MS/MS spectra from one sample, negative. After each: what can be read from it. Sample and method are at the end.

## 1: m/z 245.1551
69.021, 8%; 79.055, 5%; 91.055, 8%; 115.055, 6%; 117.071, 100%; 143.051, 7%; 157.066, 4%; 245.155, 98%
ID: Ion C16H21O2-, likely [M-H]- of C16H22O2; structure open. Class: Fatty Acyls. (p = 0.99). Energy setting: 27.5.
Candidates for C16H22O2 [M-H]-, with the chance of each: CC=CC#CC#CCCC(=O)CCCCCCO (in silico) (20%); none of these (80%)
Assigned peaks: 245.155 = precursor; 143.051 = C10H7O-; 117.071 = C9H9-; 115.055 = C9H7-; 91.055 = C7H7-; 79.055 = C6H7-

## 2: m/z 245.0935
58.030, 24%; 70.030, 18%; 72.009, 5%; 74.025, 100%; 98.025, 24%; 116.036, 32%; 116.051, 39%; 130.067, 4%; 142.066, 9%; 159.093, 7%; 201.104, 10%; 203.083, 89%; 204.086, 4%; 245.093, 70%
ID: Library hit: N-Acetyltryptophan; C13H14N2O3; [M-H]-; CC(=O)NC(Cc1c[nH]c2ccccc12)C(=O)O. Compound class: Carboxylic acids and derivatives. Energy setting: 27.5.
Assigned peaks: 245.093 = precursor; 203.083 = C11H11N2O2-; 201.104 = C12H13N2O-; 159.093 = C10H11N2-; 142.066 = C10H8N-; 130.067 = C9H8N- (piece *Cc1c[nH]c2ccccc12); 116.051 = C8H6N- (piece *c1c[nH]c2ccccc12); 116.036 = C4H6NO3- (piece *C(NC(C)=O)C(=O)O); 98.025 = C4H4NO2-; 74.025 = C2H4NO2- glycinate; 72.009 = C2H2NO2-; 70.030 = C3H4NO-; 58.030 = C2H4NO-

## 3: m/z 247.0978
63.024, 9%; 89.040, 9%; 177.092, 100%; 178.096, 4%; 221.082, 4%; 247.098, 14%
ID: Ion formula C14H15O4-; adduct and structure open. (p = 0.90). Energy setting: 27.5.
Assigned peaks: 247.098 = precursor; 221.082 = C12H13O4-; 177.092 = C11H13O2-; 89.040 = C7H5-; 63.024 = C5H3-

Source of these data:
Source given for the study: Platycodon grandiflorus
MS platform: Q Exactive
Project: Reference metabolome of Platycodon grandiflorus, several tissues, redundant spectra removed
